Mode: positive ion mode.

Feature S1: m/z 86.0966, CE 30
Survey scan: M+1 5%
53.0027 4
56.0500 4
57.0577 24
58.0655 9 "C3H8N+"
69.0701 97 "C5H9+"
86.0966 100 "precursor"
Ion formula C5H12N+; adduct and structure open. Eluted at 440 s.

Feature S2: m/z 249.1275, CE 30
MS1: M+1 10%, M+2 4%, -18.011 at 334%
55.0546 4 "C4H7+"
72.0810 100 "C4H10N+ valine immonium"
104.0532 5 "C4H10NS+"
133.0321 3 "C5H9O2S+ (*C(CCSC)C(=O)O)"
150.0588 27 "C5H12NO2S+ (*NC(CCSC)C(=O)O)"
249.1274 10 "precursor"
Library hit: CSCCC(NC(=O)C(N)C(C)C)C(=O)O; C10H20N2O3S; [M+H]+. Eluted at 443 s.

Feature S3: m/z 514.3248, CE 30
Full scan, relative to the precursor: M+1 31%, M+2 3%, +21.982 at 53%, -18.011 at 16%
70.0653 43 "C4H8N+"
86.0966 30 "C5H12N+"
157.1341 9 "C8H17N2O+"
185.1289 16 "C9H17N2O2+"
199.1079 4
217.1189 100 "C9H17N2O4+"
330.2031 8 "C15H28N3O5+"
C24H44N5O7+; most likely C24H43N5O7 as [M+H]+. No structure assigned. Eluted at 446 s.

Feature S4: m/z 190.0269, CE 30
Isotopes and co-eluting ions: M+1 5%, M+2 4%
146.0370 100 "C7H9KN+"
164.0483 5
190.0271 46 "precursor"
Ion formula C8H9KNO2+; adduct and structure open. This ion alone may not settle the call. Eluted at 425 s.

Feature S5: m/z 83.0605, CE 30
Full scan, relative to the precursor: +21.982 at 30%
51.0108 1 "C3HN+•"
53.9104 1
56.0499 2 "C3H6N+"
83.0606 100 "precursor"
C4H7N2+; most likely C4H6N2 as [M+H]+. No structure assigned. Eluted at 435 s.
Possible structures for C4H6N2 [M+H]+ (probability): Fomepizole, Cc1cn[nH]c1 41%; 1-Methylimidazole, Cn1ccnc1 10%; N-methylpyrazole, Cn1cccn1 4%; none of these 45%

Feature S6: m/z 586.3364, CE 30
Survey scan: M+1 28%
86.0966 41 "C5H12N+"
110.0716 87 "C5H8N3+"
120.0811 22 "C8H10N+"
166.0614 7 "C7H8N3O2+"
195.0880 8 "C8H11N4O2+"
213.0989 100 "C8H13N4O3+"
223.1570 6
233.1654 34 "C14H21N2O+"
251.1514 14 "C12H19N4O2+"
261.1607 19 "C15H21N2O2+"
326.1833 21 "C14H24N5O4+"
483.3071 5
511.3027 12 "C27H39N6O4+"
586.3364 62 "precursor"
C29H44N7O6+; most likely C29H43N7O6 as [M+H]+. No structure assigned. Class: Polypeptides. Eluted at 440 s.

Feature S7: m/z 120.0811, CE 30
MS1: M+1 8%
91.0547 2 "C7H7+"
93.0702 7 "C7H9+"
103.0545 25 "C8H7+"
120.0811 100 "precursor"
Ion formula C8H10N+; adduct and structure open. Possibly formed in the source. Eluted at 422 s.

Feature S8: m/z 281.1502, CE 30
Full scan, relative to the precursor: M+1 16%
119.0494 3 "C8H7O+"
136.0760 100 "C8H10NO+ tyrosine immonium"
235.1448 3 "C13H19N2O2+"
281.1505 11 "precursor"
Level 2: Tyrosyl-Valine | C14H20N2O4 | [M+H]+ | CC(C)C(NC(=O)C(N)Cc1ccc(O)cc1)C(=O)O. Class: Organic acids and derivatives > Carboxylic acids and derivatives. Eluted at 443 s.

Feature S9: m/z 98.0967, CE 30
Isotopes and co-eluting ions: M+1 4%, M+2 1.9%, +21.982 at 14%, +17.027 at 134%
55.0547 4 "C4H7+"
56.0498 1 "C3H6N+"
70.0653 24 "C4H8N+"
79.0541 1
81.0699 1 "C6H9+"
96.0810 1
98.0966 100 "precursor"
Ion formula C6H12N+; adduct and structure open. Eluted at 443 s.

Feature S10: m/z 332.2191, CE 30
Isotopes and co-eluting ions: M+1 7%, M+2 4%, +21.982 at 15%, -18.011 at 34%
86.0966 100 "C5H12N+"
108.0810 6 "C7H10N+"
152.0710 4 "C8H10NO2+"
198.0397 5
199.1812 49 "C11H23N2O+"
219.1352 9 "C9H19N2O4+"
227.1761 21 "C12H23N2O2+"
314.1254 4
C15H30N3O5+; most likely C15H29N3O5 as [M+H]+. No structure assigned. Class: Polypeptides. Eluted at 449 s.

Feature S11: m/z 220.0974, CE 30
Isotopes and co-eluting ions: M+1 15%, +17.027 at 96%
55.0220 1
55.0252 1
174.0918 3 "C11H12NO+"
220.0974 100 "precursor"
Ion formula C12H14NO3+; adduct and structure open. Eluted at 447 s.

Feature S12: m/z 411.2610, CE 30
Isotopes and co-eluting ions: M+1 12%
70.0653 36 "C4H8N+"
72.0811 11 "C4H10N+"
104.0532 9
116.0709 22 "C5H10NO2+"
146.0637 22
169.1339 70 "C9H17N2O+"
197.1290 100 "C10H17N2O2+"
215.1399 33 "C10H19N2O3+"
249.1267 6
291.1376 19
296.1976 52 "C15H26N3O3+"
327.1384 12
375.1581 5
411.2607 18 "precursor"
C20H35N4O5+; most likely C20H34N4O5 as [M+H]+. No structure assigned. Eluted at 437 s.
Possible structures for C20H34N4O5 [M+H]+ (probability): CC(C)C(N)C(=O)N1CCCC1C(=O)NC(C(=O)N1CCCC1C(=O)O)C(C)C (in silico) 21%; Pro-Val-Val-Pro, CC(C)C(NC(=O)C1CCCN1)C(=O)NC(C(=O)N1CCCC1C(=O)O)C(C)C 4%; none of these 75%

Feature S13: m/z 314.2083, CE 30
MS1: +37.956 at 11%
70.0653 50 "C4H8N+"
72.0810 17 "C4H10N+"
136.0759 3
137.0798 4
169.1340 14 "C9H17N2O+"
197.1291 13 "C10H17N2O2+"
215.1396 100 "C10H19N2O3+"
314.2084 22 "precursor"
C15H28N3O4+; most likely C15H27N3O4 as [M+H]+. No structure assigned. Eluted at 439 s.
Possible structures for C15H27N3O4 [M+H]+ (probability): Val-Pro-Val, CC(C)C(N)C(=O)N1CCCC1C(=O)NC(C(=O)O)C(C)C 22%; Pro-Val-Val, CC(C)C(NC(=O)C(NC(=O)C1CCCN1)C(C)C)C(=O)O 8%; Val-Val-Pro, CC(C)C(N)C(=O)NC(C(=O)N1CCCC1C(=O)O)C(C)C 6%; none of these 64%

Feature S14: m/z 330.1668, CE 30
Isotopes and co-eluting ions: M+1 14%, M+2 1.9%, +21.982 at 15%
60.0447 26 "C2H6NO+"
70.0653 22 "C4H8N+"
74.0602 5 "C3H8NO+"
84.0446 13 "C4H6NO+"
86.0966 35 "C5H12N+"
88.0395 7 "C3H6NO2+"
106.0501 100 "C3H8NO3+"
129.0661 16 "C5H9N2O2+"
171.1131 9 "C8H15N2O2+"
197.1290 74 "C10H17N2O2+"
199.1084 8 "C9H15N2O3+"
225.1240 10 "C11H17N2O3+"
229.1553 29 "C11H21N2O3+"
312.1569 5 "C14H22N3O5+"
Ion formula C14H24N3O6+; adduct and structure open. Eluted at 443 s.

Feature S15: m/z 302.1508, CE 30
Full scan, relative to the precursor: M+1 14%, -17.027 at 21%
70.0653 17
86.0966 24
114.0553 20
116.0708 21
130.0655 10
132.0812 16 "C9H10N+"
144.0811 15 "C10H10N+"
159.0921 100 "C10H11N2+"
170.0605 23 "C11H8NO+"
171.0768 7
172.0763 5
257.1285 6 "C15H17N2O2+"
285.1240 76 "C16H17N2O3+"
302.1511 17 "precursor"
[M+H]+ of C16H19N3O3. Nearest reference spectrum trp-pro, NC(Cc1c[nH]c2ccccc12)C(=O)N1CCCC1C(=O)O; the fit is partial, so an isomer is as likely. Eluted at 419 s.

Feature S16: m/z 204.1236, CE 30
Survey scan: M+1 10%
60.0811 20 "C3H10N+"
85.0286 100 "C4H5O2+"
144.1024 4 "C7H14NO2+"
145.0499 22 "C6H9O4+"
204.1236 64 "precursor"
Ion formula C9H18NO4+; adduct and structure open. Eluted at 438 s.

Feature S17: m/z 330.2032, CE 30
60.0447 18 "C2H6NO+"
70.0653 73 "C4H8N+"
74.0602 11 "C3H8NO+"
84.0444 10 "C4H6NO+"
86.0965 31 "C5H12N+"
106.0501 74 "C3H8NO3+"
127.0868 5 "C6H11N2O+"
129.0660 12 "C5H9N2O2+"
171.1131 29 "C8H15N2O2+"
197.1290 59 "C10H17N2O2+"
199.1080 27 "C9H15N2O3+"
225.1232 7 "C11H17N2O3+"
229.1553 100 "C11H21N2O3+"
330.2032 41 "precursor"
C15H28N3O5+; most likely C15H27N3O5 as [M+H]+. No structure assigned. Eluted at 445 s.
Possible structures for C15H27N3O5 [M+H]+ (probability): Thr-Pro-Ile, CCC(C)C(NC(=O)C1CCCN1C(=O)C(N)C(C)O)C(=O)O 11%; none of these 89%

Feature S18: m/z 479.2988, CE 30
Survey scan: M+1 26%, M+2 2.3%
86.0966 10 "C5H12N+"
110.0716 65 "C5H8N3+"
116.0710 10 "C5H10NO2+"
138.0665 11 "C6H8N3O+"
178.1344 24 "C10H16N3+"
180.1025 8 "C10H14NO2+"
206.1290 5 "C11H16N3O+"
223.1560 100 "C11H19N4O+"
229.1556 6 "C11H21N2O3+"
251.1511 81 "C12H19N4O2+"
301.2029 4
346.2246 71 "C18H28N5O2+"
364.2351 36 "C18H30N5O3+"
479.2990 23 "precursor"
C23H39N6O5+; most likely C23H38N6O5 as [M+H]+. No structure assigned. Class: Polypeptides. Eluted at 443 s.
Possible structures for C23H38N6O5 [M+H]+ (probability): CC(C)CC(NC(=O)C(N)Cc1cnc[nH]1)C(=O)NC(CC(C)C)C(=O)N1CCCC1C(=O)O (in silico) 8%; CC(C)CC(N)C(=O)NC(Cc1cnc[nH]1)C(=O)NC(CC(C)C)C(=O)N1CCCC1C(=O)O (in silico) 5%; none of these 87%

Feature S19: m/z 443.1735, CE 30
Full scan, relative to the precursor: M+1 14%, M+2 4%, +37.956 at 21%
70.0653 5 "C4H8N+"
73.9759 1
86.0962 1 "C5H12N+"
105.0758 1
217.1192 7 "C9H17N2O4+"
313.1984 1
443.1733 100 "precursor"
C17H32KN4O5S+; most likely C17H32N4O5S as [M+K]+. No structure assigned. Class: Polypeptides. This ion alone may not settle the call. Eluted at 432 s.

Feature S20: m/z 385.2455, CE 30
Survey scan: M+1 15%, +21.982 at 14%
70.0653 59 "C4H8N+"
72.0809 8 "C4H10N+"
127.0869 15 "C6H11N2O+"
155.0818 18 "C7H11N2O2+"
157.0978 4
229.1554 100 "C11H21N2O3+"
254.1508 4
286.1771 25 "C13H24N3O4+"
385.2460 9 "precursor"
C18H33N4O5+; most likely C18H32N4O5 as [M+H]+. No structure assigned. Class: Polypeptides. Eluted at 422 s.
Possible structures for C18H32N4O5 [M+H]+ (probability): CC(C)CC(NC(=O)C1CCCN1C(=O)CNC(=O)C(N)C(C)C)C(=O)O (in silico) 4%; CCC(C)C(NC(=O)C1CCCN1C(=O)CNC(=O)C(N)C(C)C)C(=O)O (in silico) 4%; CCC(C)C(NC(=O)C1CCCN1C(=O)C(NC(=O)CN)C(C)C)C(=O)O (in silico) 3%; none of these 89%

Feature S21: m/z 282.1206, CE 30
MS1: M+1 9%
150.0778 100 "C6H8N5+"
282.1204 12 "precursor"
Ion formula C11H16N5O4+; adduct and structure open. Class: Purine nucleosides. Eluted at 450 s.

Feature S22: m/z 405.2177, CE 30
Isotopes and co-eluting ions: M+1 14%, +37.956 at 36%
86.0966 100 "C5H12N+"
104.0529 3
127.0869 43 "C6H11N2O+"
175.0905 42 "C7H15N2OS+"
203.0854 52
203.1396 53 "C9H19N2O3+"
217.1376 5 "C10H21N2OS+"
229.0502 6
271.1485 3
316.1700 9 "C14H26N3O3S+"
C17H33N4O5S+; most likely C17H32N4O5S as [M+H]+. No structure assigned. Class: Polypeptides. Eluted at 431 s.

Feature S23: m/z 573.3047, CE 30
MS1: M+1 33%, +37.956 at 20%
70.0653 64 "C4H8N+"
86.0967 7 "C5H12N+"
157.0975 13 "C7H13N2O2+"
157.1335 11 "C8H17N2O+"
185.0928 11 "C8H13N2O3+"
185.1286 10 "C9H17N2O2+"
188.0714 9 "C11H10NO2+"
205.0972 13 "C11H13N2O2+"
272.1598 3
302.1508 100 "C16H20N3O3+"
389.1825 22 "C19H25N4O5+"
C28H41N6O7+; most likely C28H40N6O7 as [M+H]+. No structure assigned. Eluted at 424 s.
Possible structures for C28H40N6O7 [M+H]+ (probability): CCC(C)C(N)C(=O)NC(C)C(=O)NC(CO)C(=O)N1CCCC1C(=O)NC(Cc1c[nH]c2ccccc12)C(=O)O (in silico) 14%; none of these 86%

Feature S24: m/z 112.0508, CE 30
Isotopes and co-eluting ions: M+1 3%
69.0449 4 "C3H5N2+"
70.0653 1
71.0688 1
94.0397 1 "C4H4N3+"
95.0242 12 "C4H3N2O+"
112.0508 100 "precursor"
Ion formula C4H6N3O+; adduct and structure open. Eluted at 421 s.

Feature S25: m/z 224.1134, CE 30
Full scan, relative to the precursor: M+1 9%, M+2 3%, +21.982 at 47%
56.0499 9 "C3H6N+"
60.0448 36 "C2H6NO+"
110.0603 17 "C6H8NO+"
111.0443 28 "C6H7O2+"
114.0553 16 "C5H8NO2+"
128.0710 18 "C6H10NO2+"
129.0550 22 "C6H9O3+"
146.0816 21 "C6H12NO3+"
164.0924 21 "C6H14NO4+"
170.0816 9 "C8H12NO3+"
182.1027 27 "C6H16NO5+"
188.0923 28 "C8H14NO4+"
206.1029 100 "C8H16NO5+"
224.1139 37 "precursor"
C8H18NO6+; most likely C8H17NO6 as [M+H]+. No structure assigned. Class: Organooxygen compounds. Eluted at 444 s.
Possible structures for C8H17NO6 [M+H]+ (probability): N-(1,3,4,5,6-pentahydroxyhexan-2-yl)acetamide, CC(=O)NC(CO)C(O)C(O)C(O)CO 45%; N-[(2S,3R,4R,5R)-2,3,4,5,6-pentahydroxyhexyl]acetamide, CC(=O)NCC(O)C(O)C(O)C(O)CO 10%; CC(=O)NC(CO)C(O)C(CO)OCO 4%; none of these 41%

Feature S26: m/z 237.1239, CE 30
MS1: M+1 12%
120.0811 100 "C8H10N+"
237.1242 6 "precursor"
Ion formula C12H17N2O3+; adduct and structure open. Eluted at 443 s.

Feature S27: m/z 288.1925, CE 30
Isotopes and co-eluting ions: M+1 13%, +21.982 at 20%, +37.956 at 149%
72.0809 9 "C4H10N+"
75.0554 9 "C2H7N2O+"
86.0966 23 "C5H12N+"
118.0865 9 "C5H12NO2+"
143.1183 100 "C7H15N2O+"
171.1132 30 "C8H15N2O2+"
C13H26N3O4+; most likely C13H25N3O4 as [M+H]+. No structure assigned. Eluted at 435 s.
Possible structures for C13H25N3O4 [M+H]+ (probability): Gly-Ile-Val, CCC(C)C(NC(=O)CN)C(=O)NC(C(=O)O)C(C)C 23%; Gly-Leu-Val, CC(C)CC(NC(=O)CN)C(=O)NC(C(=O)O)C(C)C 7%; none of these 70%

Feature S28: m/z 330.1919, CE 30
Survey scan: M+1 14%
60.0811 14 "C3H10N+"
85.0286 40 "C4H5O2+"
95.0857 5 "C7H11+"
105.0701 5 "C8H9+"
123.0807 30 "C8H11O+"
144.1024 5 "C7H14NO2+"
151.0759 40 "C9H11O2+"
169.0865 10 "C9H13O3+"
225.1131 4 "C12H17O4+"
253.1076 11 "C13H17O5+"
330.1921 100 "precursor"
Lipid: CAR 9:2;O2 (C16H27NO6, [M+H]+). Eluted at 426 s.

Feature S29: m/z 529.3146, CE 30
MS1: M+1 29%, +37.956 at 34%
86.0966 28 "C5H12N+"
110.0715 26 "C5H8N3+"
120.0811 18 "C8H10N+"
156.0773 100 "C6H10N3O2+"
233.1654 28 "C14H21N2O+"
251.1505 6 "C12H19N4O2+"
261.1612 15 "C15H21N2O2+"
269.1618 33 "C12H21N4O3+"
529.3152 36 "precursor"
Ion formula C27H41N6O5+; adduct and structure open. Eluted at 429 s.

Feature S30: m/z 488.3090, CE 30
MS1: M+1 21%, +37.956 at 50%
74.0604 24 "C3H8NO+"
86.0966 95 "C5H12N+"
157.1341 84 "C8H17N2O+"
185.1290 85 "C9H17N2O2+"
187.1448 100 "C9H19N2O2+"
197.1290 28 "C10H17N2O2+"
203.1395 30 "C9H19N2O3+"
215.1396 80 "C10H19N2O3+"
268.1666 88 "C13H22N3O3+"
286.1769 91 "C13H24N3O4+"
304.1875 28 "C13H26N3O5+"
353.2556 34 "C18H33N4O3+"
381.2503 44 "C19H33N4O4+"
470.3003 24
C22H42N5O7+; most likely C22H41N5O7 as [M+H]+. No structure assigned. Class: Carboxylic acids and derivatives. Eluted at 431 s.
Possible structures for C22H41N5O7 [M+H]+ (probability): CC(C)CC(NC(=O)C(C)N)C(=O)NC(C(=O)NC(CC(C)C)C(=O)NC(C)C(=O)O)C(C)O (in silico) 12%; none of these 88%

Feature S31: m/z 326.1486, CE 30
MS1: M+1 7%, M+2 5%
70.0653 82 "C4H8N+"
86.0967 3 "C5H12N+"
98.0603 3
116.0710 3
126.0552 8 "C6H8NO2+"
183.1494 4 "C10H19N2O+"
211.1450 12 "C11H19N2O2+"
213.1240 36 "C10H17N2O3+"
229.1553 59 "C11H21N2O3+"
326.1495 100 "precursor"
C13H25KN3O4+; most likely C13H25N3O4 as [M+K]+. No structure assigned. This ion alone may not settle the call. Eluted at 434 s.

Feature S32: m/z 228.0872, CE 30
96.0446 100 "C5H6NO+"
133.0501 3
Ion formula C10H14NO5+; adduct and structure open. Eluted at 433 s.
Possible structures for C10H13NO5 [M+H]+ (probability): O=c1ccn(C2OC(CO)C(O)C2O)cc1 30%; O=c1ccccn1C1OC(CO)C(O)C1O 20%; none of these 50%

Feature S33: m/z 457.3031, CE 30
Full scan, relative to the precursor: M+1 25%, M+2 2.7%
70.0653 24 "C4H8N+"
86.0965 33 "C5H12N+"
116.0708 59 "C5H10NO2+"
229.1551 100 "C11H21N2O3+"
229.1795 4
Ion formula C22H41N4O6+; adduct and structure open. Class: Carboxylic acids and derivatives. Eluted at 436 s.

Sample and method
Sample origin: Homo sapiens
Instrument: Thermo Q Exactive Plus Orbitrap
This injection: material: jejunum lumen supernatant; method: HILIC, positive mode; time: time point 11; factor: Time point 11
Project: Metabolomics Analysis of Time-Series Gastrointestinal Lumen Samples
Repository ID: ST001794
